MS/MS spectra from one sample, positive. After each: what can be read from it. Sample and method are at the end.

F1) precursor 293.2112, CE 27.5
- abundant (33-100%): 67.055 [C5H7+] 79.055 [C6H7+] 81.071 [C6H9+] 91.055 [C7H7+] 105.070 [C8H9+] 107.086 [C8H11+] 275.201 [C18H27O2+]
- less abundant (8-33%): 55.019 [C3H3O+] 55.055 [C4H7+] 69.071 [C5H9+] 81.034 [C5H5O+] 83.086 [C6H11+] 93.070 [C7H9+] 95.050 [C6H7O+] 95.086 [C7H11+] 97.065 [C6H9O+] 97.102 [C7H13+] 107.050 [C7H7O+] 109.102 [C8H13+] 117.070 [C9H9+] 119.086 [C9H11+] 121.101 [C9H13+] 125.096 [C8H13O+] 131.086 [C10H11+] 133.101 [C10H13+] 135.117 [C10H15+] 145.101 [C11H13+] 147.117 [C11H15+] 149.096 [C10H13O+] 159.117 [C12H15+] 163.112 [C11H15O+] 189.112 257.190 [C18H25O+] 293.211 [C18H29O3+ (precursor)]
- low abundance (0-8%): 83.050 [C5H7O+] 109.065 [C7H9O+]
The ion is C18H29O3+. Likely class: Fatty Acyls.

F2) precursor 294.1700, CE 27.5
- abundant (33-100%): 120.081 [C8H10N+] 234.149 [C14H20NO2+] 294.170 [C16H24NO4+ (precursor)]
- low abundance (0-8%): 57.034 69.034 [C4H5O+] 69.071 [C5H9+] 73.065 85.029 [C4H5O2+] 87.045 97.029 [C5H5O2+] 115.039 [C5H7O3+] 133.050 [C5H9O4+] 235.152 250.106 262.144
The ion is C16H24NO4+. Likely class: Carboxylic acids and derivatives.

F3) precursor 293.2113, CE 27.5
- abundant (33-100%): 79.055 [C6H7+] 81.071 [C6H9+] 109.065 [C7H9O+] 275.201 [C18H27O2+] 293.211 [C18H29O3+ (precursor)]
- less abundant (8-33%): 55.019 [C3H3O+] 55.055 [C4H7+] 67.055 [C5H7+] 69.071 [C5H9+] 83.086 [C6H11+] 91.055 [C7H7+] 93.070 [C7H9+] 95.050 [C6H7O+] 95.086 [C7H11+] 97.065 [C6H9O+] 105.070 [C8H9+] 107.050 [C7H7O+] 107.086 [C8H11+] 109.102 [C8H13+] 117.070 [C9H9+] 119.086 [C9H11+] 121.101 [C9H13+] 123.081 [C8H11O+] 131.086 [C10H11+] 133.101 [C10H13+] 145.101 [C11H13+] 147.117 [C11H15+] 149.096 [C10H13O+] 159.117 [C12H15+] 257.191 [C18H25O+]
- low abundance (0-8%): 81.034 [C5H5O+] 83.050 [C5H7O+] 121.065 [C8H9O+] 137.096 [C9H13O+] 149.133 [C11H17+] 163.112 [C11H15O+]
The ion is C18H29O3+. Likely class: Fatty Acyls.

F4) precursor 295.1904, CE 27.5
- abundant (33-100%): 137.060 [C8H9O2+] 277.180 [C17H25O3+]
- less abundant (8-33%): 81.071 [C6H9+] 109.065 [C7H9O+] 111.044 [C6H7O2+] 231.174 [C16H23O+] 249.185 [C16H25O2+]
- low abundance (0-8%): 55.019 [C3H3O+] 55.055 [C4H7+] 67.055 [C5H7+] 69.071 79.055 [C6H7+] 91.055 93.070 95.086 [C7H11+] 105.070 107.086 109.101 119.086 121.102 125.060 133.101 135.117 137.132 147.117 [C11H15+] 149.096 151.076 161.096 [C11H13O+] 161.133 175.112 203.179 [C15H23+] 213.164 278.182 295.191 [C17H27O4+ (precursor)]
C17H27O4+; most likely C17H26O4 as [M+H]+. No structure assigned.

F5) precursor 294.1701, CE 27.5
- abundant (33-100%): 120.081 [C8H10N+] 234.149 [C14H20NO2+] 294.170 [C16H24NO4+ (precursor)]
- low abundance (0-8%): 69.071 [C5H9+] 73.029 [C3H5O2+] 73.066 85.029 164.071 235.152
The ion is C16H24NO4+. Likely class: Carboxylic acids and derivatives.

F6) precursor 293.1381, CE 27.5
- abundant (33-100%): 149.023 [C8H5O3+]
- less abundant (8-33%): 55.055 [C4H7+] 73.066 [C4H9O+] 175.075 [C11H11O2+] 203.070 [C12H11O3+]
- low abundance (0-8%): 91.055 121.029 [C7H5O2+] 129.070 131.049 131.086 161.060 [C10H9O2+] 275.127 [C16H19O4+] 293.140 [C16H21O5+ (precursor)]
The ion is C16H21O5+. Likely class: Benzene and substituted derivatives.

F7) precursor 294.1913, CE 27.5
- abundant (33-100%): 59.050 [C3H7O+] 87.045 [C4H7O2+]
- less abundant (8-33%): 55.055 [C4H7+] 83.086 [C6H11+] 97.102 [C7H13+] 125.096 [C8H13O+]
- low abundance (0-8%): 55.019 57.034 [C3H5O+] 67.055 [C5H7+] 69.034 69.071 [C5H9+] 71.050 [C4H7O+] 79.055 [C6H7+] 81.071 [C6H9+] 85.029 93.070 95.086 99.045 [C5H7O2+] 107.086 [C8H11+] 109.101 121.102 163.112 173.117 [C9H17O3+]
C13H28NO6+; most likely C13H24O6 as [M+NH4]+. No structure assigned.

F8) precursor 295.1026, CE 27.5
- abundant (33-100%): 69.034 [C4H5O+] 85.029 [C4H5O2+] 87.045 [C4H7O2+] 97.029 [C5H5O2+] 115.039 [C5H7O3+] 133.050 [C5H9O4+]
- less abundant (8-33%): 57.034 [C3H5O+] 81.034 [C5H5O+] 99.045 [C5H7O2+] 127.039 [C6H7O3+] 145.050 [C6H9O4+]
- low abundance (0-8%): 53.039 55.019 59.050 [C3H7O+] 61.029 71.014 71.050 [C4H7O+] 73.029 [C3H5O2+] 83.050 98.976 103.039 [C4H7O3+] 109.029 [C6H5O2+] 111.045 117.055 [C5H9O3+] 123.044 151.039 161.045 163.061 169.050 [C8H9O4+] 229.072 241.071 259.082 277.092 [C11H17O8+]
The ion is C11H19O9+.

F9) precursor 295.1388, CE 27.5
- abundant (33-100%): 85.029 [C4H5O2+] 150.077
- less abundant (8-33%): 61.029 [C2H5O2+] 69.034 [C4H5O+] 69.071 [C5H9+] 87.081 [C5H11O+] 97.029 [C5H5O2+] 109.029 [C6H5O2+] 127.039 [C6H7O3+] 145.050 [C6H9O4+] 236.092
- low abundance (0-8%): 55.019 57.034 [C3H5O+] 71.050 73.029 [C3H5O2+] 81.034 [C5H5O+] 86.061 87.045 [C4H7O2+] 91.040 [C3H7O3+] 94.040 99.045 [C5H7O2+] 115.039 [C5H7O3+] 124.076 133.050 163.060 [C6H11O5+] 175.086 178.086 204.065 210.112
C12H23O8+; most likely C12H22O8 as [M+H]+. No structure assigned.

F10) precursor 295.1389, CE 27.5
- abundant (33-100%): 85.029 [C4H5O2+]
- less abundant (8-33%): 61.029 [C2H5O2+] 69.034 [C4H5O+] 69.071 [C5H9+] 87.081 [C5H11O+] 97.029 [C5H5O2+] 109.029 [C6H5O2+] 127.039 [C6H7O3+] 145.050 [C6H9O4+] 150.077
- low abundance (0-8%): 55.019 57.034 [C3H5O+] 71.050 73.029 [C3H5O2+] 81.034 [C5H5O+] 87.045 [C4H7O2+] 91.040 [C3H7O3+] 99.044 115.039 163.060
C12H23O8+; most likely C12H22O8 as [M+H]+. No structure assigned.

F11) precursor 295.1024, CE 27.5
- abundant (33-100%): 57.034 [C3H5O+] 69.034 [C4H5O+] 73.029 [C3H5O2+] 85.029 [C4H5O2+] 86.061 97.029 [C5H5O2+] 115.039 [C5H7O3+] 133.050 [C5H9O4+]
- less abundant (8-33%): 61.029 [C2H5O2+] 71.014 [C3H3O2+] 81.034 [C5H5O+] 87.045 [C4H7O2+] 127.039 [C6H7O3+] 145.050 [C6H9O4+] 150.077 178.086 210.112 295.101 [C11H19O9+ (precursor)]
- low abundance (0-8%): 55.019 [C3H3O+] 59.050 71.050 91.040 99.045 [C5H7O2+] 103.039 [C4H7O3+] 108.081 109.029 [C6H5O2+] 120.081 123.045 136.076 163.060 [C6H11O5+] 169.050 221.060 223.060 241.071 [C11H13O6+] 259.080 277.092
The ion is C11H19O9+.
Candidates for C11H20O10 [M+H-H2O]+, with the chance of each: Vicianose, OC1COC(OCC2OC(O)C(O)C(O)C2O)C(O)C1O: 0.15; O=CC(O)C(O)C(O)COC1OC(CO)C(O)C(O)C1O: 0.03; none of these: 0.82

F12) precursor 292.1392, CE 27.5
- abundant (33-100%): 139.039 [C7H7O3+] 151.039 [C8H7O3+] 165.055 [C9H9O3+] 225.076 [C11H13O5+]
- less abundant (8-33%): 59.050 [C3H7O+] 95.050 [C6H7O+] 151.099 [C9H13NO+•] 181.050 [C9H9O4+] 183.065 [C9H11O4+] 193.049 [C10H9O4+] 243.087 [C11H15O6+] 257.102 [C12H17O6+]
- low abundance (0-8%): 53.040 67.055 79.055 81.034 83.050 84.081 87.045 [C4H7O2+] 91.055 108.081 109.029 [C6H5O2+] 109.065 111.044 [C6H7O2+] 111.081 118.065 123.044 [C7H7O2+] 125.024 140.042 150.092 [C9H12NO+] 199.060 [C9H11O5+] 206.082 [C11H12NO3+] 213.076 [C10H13O5+] 215.092 226.080 248.165
C12H22NO7+; most likely C12H18O7 as [M+NH4]+. No structure assigned.
